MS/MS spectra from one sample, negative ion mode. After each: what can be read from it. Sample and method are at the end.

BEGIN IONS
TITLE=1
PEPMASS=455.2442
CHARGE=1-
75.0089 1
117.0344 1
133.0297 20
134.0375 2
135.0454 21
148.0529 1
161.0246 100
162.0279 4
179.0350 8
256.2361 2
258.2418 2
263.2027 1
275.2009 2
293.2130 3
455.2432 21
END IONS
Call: C27H35O6-; most likely C27H36O6 as [M-H]-. No structure assigned. (p = 0.97). CE 27.5.
Annotated peaks: 133.0297 C8H5O2- | 135.0454 C8H7O2- | 161.0246 C9H5O3- | 179.0350 C9H7O4- | 455.2432 precursor

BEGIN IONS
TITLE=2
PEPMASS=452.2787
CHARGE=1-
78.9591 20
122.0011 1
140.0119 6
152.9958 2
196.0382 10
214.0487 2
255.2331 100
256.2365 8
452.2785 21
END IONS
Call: [M-H]- of LPE 16:0, C21H44NO7P (rule-based lipid annotation). The spectrum gives chain length, not branching or attachment site. CE 27.5.
Annotated peaks: 78.9591 O3P- | 140.0119 C2H7NO4P- | 196.0382 C5H11NO5P- | 255.2331 C16H31O2- loss of C5H12NO5P | 452.2785 precursor

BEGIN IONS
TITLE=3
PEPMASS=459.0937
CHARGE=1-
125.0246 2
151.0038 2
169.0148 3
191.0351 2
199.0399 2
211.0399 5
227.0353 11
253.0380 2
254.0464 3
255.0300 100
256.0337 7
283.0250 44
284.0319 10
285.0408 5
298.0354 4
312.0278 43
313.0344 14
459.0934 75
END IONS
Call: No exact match. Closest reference: 5,7-dihydroxy-2-[4-hydroxy-3-[(2S,3R,4S,5R)-3,4,5-trihydroxyoxan-2-yl]oxyphenyl]-3-methoxychromen-4-one, COc1c(-c2ccc(O)c(OC3OCC(O)C(O)C3O)c2)oc2cc(O)cc(O)c2c1=O ([M-H]- 447.0933), shifted by +12.0000 (+C). Ion C22H19O11-, neutral C22H20O11. Treat the relationship as a lead only. CE 27.5.
Annotated peaks: 199.0399 C12H7O3- | 211.0399 C13H7O3- | 227.0353 C13H7O4- | 459.0934 precursor

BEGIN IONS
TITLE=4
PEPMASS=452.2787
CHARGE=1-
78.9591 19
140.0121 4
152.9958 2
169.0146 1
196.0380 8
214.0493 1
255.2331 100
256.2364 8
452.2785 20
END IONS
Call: lysophosphatidylethanolamine; LPE 16:0; C21H44NO7P; [M-H]-. Branching and the place of the chain on the backbone are not determined. CE 27.5.
Annotated peaks: 78.9591 O3P- | 196.0380 C5H11NO5P- | 255.2331 C16H31O2- loss of C5H12NO5P | 452.2785 precursor

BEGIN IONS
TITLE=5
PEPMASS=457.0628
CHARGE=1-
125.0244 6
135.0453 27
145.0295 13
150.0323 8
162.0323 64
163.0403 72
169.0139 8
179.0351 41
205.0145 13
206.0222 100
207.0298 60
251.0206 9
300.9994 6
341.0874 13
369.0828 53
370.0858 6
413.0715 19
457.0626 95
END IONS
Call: Formula C18H18O14 ([M-H]-), rings plus double bonds: 10. No structure assigned. CE 27.5.
Annotated peaks: 125.0244 C6H5O3- | 135.0453 C8H7O2- | 145.0295 C9H5O2- | 162.0323 C9H6O3-• | 163.0403 C9H7O3- | 169.0139 C7H5O5- | 179.0351 C9H7O4- | 206.0222 C10H6O5-• | 207.0298 C10H7O5- | 251.0206 C11H7O7- | 341.0874 C15H17O9- loss of C3O5 | 369.0828 C16H17O10- loss of C2O4 | 457.0626 precursor

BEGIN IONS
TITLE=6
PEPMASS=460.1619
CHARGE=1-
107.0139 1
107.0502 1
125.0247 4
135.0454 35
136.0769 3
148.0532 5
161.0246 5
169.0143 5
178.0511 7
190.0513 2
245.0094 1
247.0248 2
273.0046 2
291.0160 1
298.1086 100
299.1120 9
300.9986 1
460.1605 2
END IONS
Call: C23H26NO9-; most likely C23H27NO9 as [M-H]-. No structure assigned. Likely class: Organooxygen compounds. (p = 1.00). CE 27.5.
Annotated peaks: 125.0247 C6H5O3- | 135.0454 C8H7O2- | 161.0246 C9H5O3- | 169.0143 C7H5O5- | 178.0511 C9H8NO3- | 298.1086 C17H16NO4- loss of C6H10O5 | 460.1605 precursor

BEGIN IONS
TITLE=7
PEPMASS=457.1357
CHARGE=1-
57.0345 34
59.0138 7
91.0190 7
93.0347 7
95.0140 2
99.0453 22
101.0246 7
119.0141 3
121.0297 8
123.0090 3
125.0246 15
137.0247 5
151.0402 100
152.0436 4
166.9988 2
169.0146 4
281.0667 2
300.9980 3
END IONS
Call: C20H25O12-; most likely C20H26O12 as [M-H]-. No structure assigned. (p = 0.99). CE 27.5.
Annotated peaks: 57.0345 C3H5O- | 59.0138 C2H3O2- | 93.0347 C6H5O- | 99.0453 C5H7O2- | 101.0246 C4H5O3- | 121.0297 C7H5O2- | 125.0246 C6H5O3- | 137.0247 C7H5O3- | 151.0402 C8H7O3- | 169.0146 C7H5O5-

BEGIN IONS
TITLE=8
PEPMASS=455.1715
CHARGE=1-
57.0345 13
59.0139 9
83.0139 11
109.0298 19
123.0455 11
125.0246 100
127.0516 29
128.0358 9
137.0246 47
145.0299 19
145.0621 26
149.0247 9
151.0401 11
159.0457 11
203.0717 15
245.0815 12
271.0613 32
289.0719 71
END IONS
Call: C25H27O8-; most likely C25H28O8 as [M-H]-. No structure assigned. Likely class: Flavonoids. (p = 0.96). CE 27.5.
Annotated peaks: 57.0345 C3H5O- | 59.0139 C2H3O2- | 83.0139 C4H3O2- | 109.0298 C6H5O2- | 123.0455 C7H7O2- | 125.0246 C6H5O3- | 137.0246 C7H5O3- | 145.0299 C9H5O2- | 149.0247 C8H5O3- | 151.0401 C8H7O3- | 159.0457 C10H7O2- | 203.0717 C12H11O3- | 245.0815 C14H13O4- | 271.0613 C15H11O5- loss of C10H16O3 | 289.0719 C15H13O6- loss of C10H14O2

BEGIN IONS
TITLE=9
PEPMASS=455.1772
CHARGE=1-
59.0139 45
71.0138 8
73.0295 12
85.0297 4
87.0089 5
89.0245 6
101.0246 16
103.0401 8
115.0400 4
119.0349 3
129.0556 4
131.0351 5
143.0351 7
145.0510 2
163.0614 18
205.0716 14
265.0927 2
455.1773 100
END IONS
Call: C18H31O13-; most likely C18H32O13 as [M-H]-. No structure assigned. Likely class: Organooxygen compounds. (p = 0.98). CE 27.5.
Annotated peaks: 59.0139 C2H3O2- | 71.0138 C3H3O2- | 73.0295 C3H5O2- | 85.0297 C4H5O2- | 87.0089 C3H3O3- | 89.0245 C3H5O3- | 101.0246 C4H5O3- | 103.0401 C4H7O3- | 115.0400 C5H7O3- | 119.0349 C4H7O4- | 129.0556 C6H9O3- | 131.0351 C5H7O4- | 143.0351 C6H7O4- | 145.0510 C6H9O4- | 163.0614 C6H11O5- | 205.0716 C8H13O6- | 265.0927 C10H17O8- loss of C8H14O5 | 455.1773 precursor

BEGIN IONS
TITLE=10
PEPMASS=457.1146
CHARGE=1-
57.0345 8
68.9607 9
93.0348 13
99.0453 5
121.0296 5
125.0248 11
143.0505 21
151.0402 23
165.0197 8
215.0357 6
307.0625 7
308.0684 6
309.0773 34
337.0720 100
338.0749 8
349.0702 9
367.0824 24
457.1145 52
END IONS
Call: C23H21O10-; most likely C23H22O10 as [M-H]-. No structure assigned. (p = 0.98). CE 27.5.
Annotated peaks: 57.0345 C3H5O- | 93.0348 C6H5O- | 99.0453 C5H7O2- | 121.0296 C7H5O2- | 125.0248 C6H5O3- | 143.0505 C10H7O- | 151.0402 C8H7O3- | 165.0197 C8H5O4- | 215.0357 C12H7O4- | 307.0625 C18H11O5- loss of C5H10O5 | 309.0773 C18H13O5- loss of C5H8O5 | 337.0720 C19H13O6- loss of C4H8O4 | 367.0824 C20H15O7- loss of C3H6O3 | 457.1145 precursor

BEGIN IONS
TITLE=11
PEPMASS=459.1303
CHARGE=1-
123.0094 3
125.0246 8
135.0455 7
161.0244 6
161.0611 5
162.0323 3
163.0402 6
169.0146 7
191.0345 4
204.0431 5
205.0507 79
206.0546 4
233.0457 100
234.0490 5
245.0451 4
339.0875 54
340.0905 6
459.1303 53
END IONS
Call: C23H23O10-; most likely C23H24O10 as [M-H]-. No structure assigned. (p = 0.97). CE 27.5.
Annotated peaks: 125.0246 C6H5O3- | 135.0455 C8H7O2- | 161.0244 C9H5O3- | 161.0611 C10H9O2- | 163.0402 C9H7O3- | 169.0146 C7H5O5- | 205.0507 C11H9O4- | 233.0457 C12H9O5- | 339.0875 C19H15O6- loss of C4H8O4 | 459.1303 precursor

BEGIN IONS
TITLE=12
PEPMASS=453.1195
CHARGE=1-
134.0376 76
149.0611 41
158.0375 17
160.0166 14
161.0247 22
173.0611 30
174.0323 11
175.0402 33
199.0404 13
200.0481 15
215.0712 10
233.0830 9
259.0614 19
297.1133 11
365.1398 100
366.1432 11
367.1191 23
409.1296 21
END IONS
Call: C24H21O9-; most likely C24H22O9 as [M-H]-. No structure assigned. (p = 1.00). CE 27.5.
Annotated peaks: 134.0376 C8H6O2-• | 149.0611 C9H9O2- | 158.0375 C10H6O2-• | 161.0247 C9H5O3- | 173.0611 C11H9O2- | 174.0323 C10H6O3-• | 175.0402 C10H7O3- | 199.0404 C12H7O3- | 200.0481 C12H8O3-• | 215.0712 C13H11O3- | 233.0830 C13H13O4- | 259.0614 C14H11O5- loss of C10H10O4 | 297.1133 C18H17O4- loss of C6H4O5 | 365.1398 C22H21O5- loss of C2O4 | 367.1191 C21H19O6- loss of C3H2O3 | 409.1296 C23H21O7- loss of CO2

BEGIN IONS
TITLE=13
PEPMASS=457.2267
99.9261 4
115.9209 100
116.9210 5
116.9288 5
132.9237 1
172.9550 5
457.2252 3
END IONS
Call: No confident match or formula. CE 27.5.

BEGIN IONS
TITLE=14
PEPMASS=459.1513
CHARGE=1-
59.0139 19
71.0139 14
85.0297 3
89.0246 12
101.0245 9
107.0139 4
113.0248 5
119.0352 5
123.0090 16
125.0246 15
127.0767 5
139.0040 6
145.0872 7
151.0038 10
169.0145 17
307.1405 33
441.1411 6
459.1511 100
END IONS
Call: Composition C20H27O12-; not identified further. (p = 1.00). CE 27.5.
Annotated peaks: 59.0139 C2H3O2- | 71.0139 C3H3O2- | 85.0297 C4H5O2- | 89.0246 C3H5O3- | 101.0245 C4H5O3- | 113.0248 C5H5O3- | 119.0352 C4H7O4- | 125.0246 C6H5O3- | 127.0767 C7H11O2- | 145.0872 C7H13O3- | 169.0145 C7H5O5- | 307.1405 C13H23O8- loss of C7H4O4 | 441.1411 C20H25O11- loss of H2O | 459.1511 precursor

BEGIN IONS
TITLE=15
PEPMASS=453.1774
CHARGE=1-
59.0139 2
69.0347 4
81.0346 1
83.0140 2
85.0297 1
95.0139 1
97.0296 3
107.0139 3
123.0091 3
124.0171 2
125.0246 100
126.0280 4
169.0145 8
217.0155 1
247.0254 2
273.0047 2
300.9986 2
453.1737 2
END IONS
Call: C22H29O10-; most likely C22H30O10 as [M-H]-. No structure assigned. (p = 0.99). CE 27.5.
Annotated peaks: 69.0347 C4H5O- | 125.0246 C6H5O3- | 169.0145 C7H5O5- | 453.1737 precursor

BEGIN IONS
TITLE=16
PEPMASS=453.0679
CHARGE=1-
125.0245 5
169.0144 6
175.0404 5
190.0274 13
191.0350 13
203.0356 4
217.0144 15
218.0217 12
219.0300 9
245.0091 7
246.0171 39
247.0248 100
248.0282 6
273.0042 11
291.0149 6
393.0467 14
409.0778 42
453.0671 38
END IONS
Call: Composition C19H17O13-; not identified further. (p = 0.99). CE 27.5.
Annotated peaks: 125.0245 C6H5O3- | 169.0144 C7H5O5- | 175.0404 C10H7O3- | 190.0274 C10H6O4-• | 191.0350 C10H7O4- | 203.0356 C11H7O4- | 218.0217 C11H6O5-• | 219.0300 C11H7O5- | 247.0248 C12H7O6- | 291.0149 C13H7O8- loss of C6H10O5 | 393.0467 C17H13O11- loss of C2H4O2 | 409.0778 C18H17O11- loss of CO2 | 453.0671 precursor

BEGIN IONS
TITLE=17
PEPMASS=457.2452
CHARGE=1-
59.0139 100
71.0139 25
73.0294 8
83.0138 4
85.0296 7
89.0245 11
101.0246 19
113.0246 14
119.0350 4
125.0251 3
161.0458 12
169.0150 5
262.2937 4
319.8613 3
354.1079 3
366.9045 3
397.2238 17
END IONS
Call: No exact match. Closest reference: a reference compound, CC1=CC2C(CC1OC1OC(CO)C(O)C(O)C1O)C(C)CC(=O)C2C(C)C ([M+HCOO]- 443.2287), shifted by +14.0157 (+CH2). Likely C22H36O7, observed as [M+HCOO]-. Probably one more CH2 (methylated form or homolog); the site is not known. Treat the relationship as a lead only. CE 27.5.
Annotated peaks: 59.0139 C2H3O2- | 71.0139 C3H3O2- | 73.0294 C3H5O2- | 85.0296 C4H5O2- | 89.0245 C3H5O3- | 101.0246 C4H5O3- | 113.0246 C5H5O3- | 161.0458 C6H9O5- | 397.2238 C21H33O7- loss of C2H4O2

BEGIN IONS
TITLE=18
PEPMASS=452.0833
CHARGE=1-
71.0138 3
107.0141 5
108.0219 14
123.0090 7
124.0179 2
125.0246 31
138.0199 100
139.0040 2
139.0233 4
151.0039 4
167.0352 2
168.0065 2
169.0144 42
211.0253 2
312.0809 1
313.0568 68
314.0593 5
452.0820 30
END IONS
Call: Composition C19H18NO12-; not identified further. (p = 0.99). CE 27.5.
Annotated peaks: 108.0219 C6H4O2-• | 125.0246 C6H5O3- | 138.0199 C6H4NO3- | 169.0144 C7H5O5- | 313.0568 C13H13O9- loss of C6H5NO3 | 452.0820 precursor

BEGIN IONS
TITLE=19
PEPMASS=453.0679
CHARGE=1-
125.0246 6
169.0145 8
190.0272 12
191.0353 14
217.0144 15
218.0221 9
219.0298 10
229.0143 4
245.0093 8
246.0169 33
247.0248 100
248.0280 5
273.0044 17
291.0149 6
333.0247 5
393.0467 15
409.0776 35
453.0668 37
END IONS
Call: Composition C19H17O13-; not identified further. (p = 0.99). CE 27.5.
Annotated peaks: 125.0246 C6H5O3- | 169.0145 C7H5O5- | 190.0272 C10H6O4-• | 191.0353 C10H7O4- | 219.0298 C11H7O5- | 247.0248 C12H7O6- | 291.0149 C13H7O8- loss of C6H10O5 | 333.0247 C15H9O9- loss of C4H8O4 | 393.0467 C17H13O11- loss of C2H4O2 | 409.0776 C18H17O11- loss of CO2 | 453.0668 precursor

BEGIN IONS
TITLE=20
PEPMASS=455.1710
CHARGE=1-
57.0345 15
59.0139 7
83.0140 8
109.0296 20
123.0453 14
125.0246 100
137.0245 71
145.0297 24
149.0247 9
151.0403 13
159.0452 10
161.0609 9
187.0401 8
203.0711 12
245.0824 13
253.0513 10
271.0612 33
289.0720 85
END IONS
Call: C25H27O8-; most likely C25H28O8 as [M-H]-. No structure assigned. Likely class: Flavonoids. (p = 0.98). CE 27.5.
Annotated peaks: 57.0345 C3H5O- | 59.0139 C2H3O2- | 83.0140 C4H3O2- | 109.0296 C6H5O2- | 123.0453 C7H7O2- | 125.0246 C6H5O3- | 137.0245 C7H5O3- | 145.0297 C9H5O2- | 149.0247 C8H5O3- | 151.0403 C8H7O3- | 159.0452 C10H7O2- | 161.0609 C10H9O2- | 187.0401 C11H7O3- | 203.0711 C12H11O3- | 245.0824 C14H13O4- | 253.0513 C15H9O4- | 271.0612 C15H11O5- loss of C10H16O3 | 289.0720 C15H13O6- loss of C10H14O2

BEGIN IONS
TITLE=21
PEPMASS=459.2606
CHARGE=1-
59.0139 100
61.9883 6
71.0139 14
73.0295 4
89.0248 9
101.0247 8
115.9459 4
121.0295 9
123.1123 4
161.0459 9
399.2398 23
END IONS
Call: Composition C23H39O9-; not identified further. (p = 0.93). CE 27.5.
Annotated peaks: 59.0139 C2H3O2- | 71.0139 C3H3O2- | 73.0295 C3H5O2- | 89.0248 C3H5O3- | 101.0247 C4H5O3- | 121.0295 C7H5O2- | 161.0459 C6H9O5- | 399.2398 C21H35O7- loss of C2H4O2

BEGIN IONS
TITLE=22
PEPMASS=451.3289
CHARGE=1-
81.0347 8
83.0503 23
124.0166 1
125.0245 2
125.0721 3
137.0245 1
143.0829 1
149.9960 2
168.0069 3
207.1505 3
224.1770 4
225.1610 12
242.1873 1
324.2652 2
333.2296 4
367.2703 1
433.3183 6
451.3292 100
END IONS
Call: Composition C24H43N4O4-; not identified further. Likely class: Lactams. (p = 0.98). CE 27.5.
Annotated peaks: 81.0347 C5H5O- | 83.0503 C5H7O- | 125.0245 C6H5O3- | 125.0721 C6H9N2O- | 137.0245 C7H5O3- | 143.0829 C6H11N2O2- | 207.1505 C12H19N2O- | 224.1770 C12H22N3O- | 225.1610 C12H21N2O2- | 242.1873 C12H24N3O2- | 324.2652 C18H34N3O2- loss of C6H9NO2 | 333.2296 C18H29N4O2- loss of C6H14O2 | 433.3183 C24H41N4O3- loss of H2O | 451.3292 precursor

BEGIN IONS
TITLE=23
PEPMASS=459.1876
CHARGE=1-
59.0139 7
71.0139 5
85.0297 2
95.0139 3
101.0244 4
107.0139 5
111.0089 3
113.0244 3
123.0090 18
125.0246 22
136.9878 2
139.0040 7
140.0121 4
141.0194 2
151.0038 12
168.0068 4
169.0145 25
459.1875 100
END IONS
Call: C21H31O11-; most likely C21H32O11 as [M-H]-. No structure assigned. (p = 1.00). CE 27.5.
Annotated peaks: 59.0139 C2H3O2- | 71.0139 C3H3O2- | 85.0297 C4H5O2- | 95.0139 C5H3O2- | 101.0244 C4H5O3- | 111.0089 C5H3O3- | 113.0244 C5H5O3- | 125.0246 C6H5O3- | 140.0121 C6H4O4-• | 141.0194 C6H5O4- | 168.0068 C7H4O5-• | 169.0145 C7H5O5- | 459.1875 precursor

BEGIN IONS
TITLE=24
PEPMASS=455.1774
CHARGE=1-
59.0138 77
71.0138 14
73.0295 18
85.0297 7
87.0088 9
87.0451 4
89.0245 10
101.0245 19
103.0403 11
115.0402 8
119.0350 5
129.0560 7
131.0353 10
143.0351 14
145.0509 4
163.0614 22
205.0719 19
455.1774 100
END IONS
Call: C18H31O13-; most likely C18H32O13 as [M-H]-. No structure assigned. Likely class: Organooxygen compounds. (p = 0.98). CE 27.5.
Annotated peaks: 59.0138 C2H3O2- | 71.0138 C3H3O2- | 73.0295 C3H5O2- | 85.0297 C4H5O2- | 87.0088 C3H3O3- | 87.0451 C4H7O2- | 89.0245 C3H5O3- | 101.0245 C4H5O3- | 103.0403 C4H7O3- | 115.0402 C5H7O3- | 119.0350 C4H7O4- | 129.0560 C6H9O3- | 131.0353 C5H7O4- | 143.0351 C6H7O4- | 145.0509 C6H9O4- | 163.0614 C6H11O5- | 205.0719 C8H13O6- | 455.1774 precursor

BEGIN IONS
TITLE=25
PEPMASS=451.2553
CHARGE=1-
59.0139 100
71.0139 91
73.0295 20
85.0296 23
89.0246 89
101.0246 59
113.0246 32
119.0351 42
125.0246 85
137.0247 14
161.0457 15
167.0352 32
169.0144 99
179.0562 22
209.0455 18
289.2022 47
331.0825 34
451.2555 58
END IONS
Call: C21H39O10-; most likely C21H40O10 as [M-H]-. No structure assigned. (p = 0.94). CE 27.5.
Annotated peaks: 59.0139 C2H3O2- | 71.0139 C3H3O2- | 73.0295 C3H5O2- | 85.0296 C4H5O2- | 89.0246 C3H5O3- | 101.0246 C4H5O3- | 113.0246 C5H5O3- | 119.0351 C4H7O4- | 125.0246 C6H5O3- | 137.0247 C7H5O3- | 161.0457 C6H9O5- | 167.0352 C8H7O4- | 169.0144 C7H5O5- | 179.0562 C6H11O6- | 209.0455 C10H9O5- | 289.2022 C15H29O5- loss of C6H10O5 | 451.2555 precursor

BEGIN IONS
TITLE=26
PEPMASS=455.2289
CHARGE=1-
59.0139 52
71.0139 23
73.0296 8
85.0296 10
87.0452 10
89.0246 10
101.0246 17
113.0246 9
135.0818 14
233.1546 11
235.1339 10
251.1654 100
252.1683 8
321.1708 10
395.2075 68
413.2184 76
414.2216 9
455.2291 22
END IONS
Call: Composition C23H35O9-; not identified further. (p = 1.00). CE 27.5.
Annotated peaks: 59.0139 C2H3O2- | 71.0139 C3H3O2- | 73.0296 C3H5O2- | 85.0296 C4H5O2- | 87.0452 C4H7O2- | 89.0246 C3H5O3- | 101.0246 C4H5O3- | 113.0246 C5H5O3- | 135.0818 C9H11O- | 233.1546 C15H21O2- | 235.1339 C14H19O3- | 251.1654 C15H23O3- | 321.1708 C18H25O5- loss of C5H10O4 | 395.2075 C21H31O7- loss of C2H4O2 | 413.2184 C21H33O8- loss of C2H2O | 455.2291 precursor

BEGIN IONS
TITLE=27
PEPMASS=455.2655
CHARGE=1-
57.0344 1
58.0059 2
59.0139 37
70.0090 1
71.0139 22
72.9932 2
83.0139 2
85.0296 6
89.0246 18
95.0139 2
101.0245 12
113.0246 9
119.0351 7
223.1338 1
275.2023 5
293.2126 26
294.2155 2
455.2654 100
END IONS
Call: C24H39O8-; most likely C24H40O8 as [M-H]-. No structure assigned. (p = 0.99). CE 27.5.
Annotated peaks: 59.0139 C2H3O2- | 71.0139 C3H3O2- | 72.9932 C2HO3- | 83.0139 C4H3O2- | 85.0296 C4H5O2- | 89.0246 C3H5O3- | 95.0139 C5H3O2- | 101.0245 C4H5O3- | 113.0246 C5H5O3- | 119.0351 C4H7O4- | 223.1338 C13H19O3- | 275.2023 C18H27O2- loss of C6H12O6 | 293.2126 C18H29O3- loss of C6H10O5 | 455.2654 precursor

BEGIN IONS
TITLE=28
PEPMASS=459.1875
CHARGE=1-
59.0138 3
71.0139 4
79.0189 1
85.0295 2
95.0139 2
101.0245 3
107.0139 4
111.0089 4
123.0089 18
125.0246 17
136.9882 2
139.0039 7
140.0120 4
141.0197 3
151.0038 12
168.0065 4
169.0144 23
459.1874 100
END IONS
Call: C21H31O11-; most likely C21H32O11 as [M-H]-. No structure assigned. (p = 1.00). CE 27.5.
Annotated peaks: 59.0138 C2H3O2- | 71.0139 C3H3O2- | 79.0189 C5H3O- | 85.0295 C4H5O2- | 95.0139 C5H3O2- | 101.0245 C4H5O3- | 111.0089 C5H3O3- | 125.0246 C6H5O3- | 140.0120 C6H4O4-• | 141.0197 C6H5O4- | 168.0065 C7H4O5-• | 169.0144 C7H5O5- | 459.1874 precursor

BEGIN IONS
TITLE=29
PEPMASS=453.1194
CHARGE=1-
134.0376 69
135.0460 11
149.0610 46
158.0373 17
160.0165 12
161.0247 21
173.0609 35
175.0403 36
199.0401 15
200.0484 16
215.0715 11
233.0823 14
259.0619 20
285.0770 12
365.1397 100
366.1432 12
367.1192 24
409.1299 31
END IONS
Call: C24H21O9-; most likely C24H22O9 as [M-H]-. No structure assigned. (p = 1.00). CE 27.5.
Annotated peaks: 134.0376 C8H6O2-• | 135.0460 C8H7O2- | 149.0610 C9H9O2- | 158.0373 C10H6O2-• | 161.0247 C9H5O3- | 173.0609 C11H9O2- | 175.0403 C10H7O3- | 199.0401 C12H7O3- | 200.0484 C12H8O3-• | 215.0715 C13H11O3- | 233.0823 C13H13O4- | 259.0619 C14H11O5- loss of C10H10O4 | 285.0770 C16H13O5- loss of C8H8O4 | 365.1397 C22H21O5- loss of C2O4 | 367.1192 C21H19O6- loss of C3H2O3 | 409.1299 C23H21O7- loss of CO2

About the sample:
Study organism: Persicaria chinensis
Acquired on: Q Exactive
Title: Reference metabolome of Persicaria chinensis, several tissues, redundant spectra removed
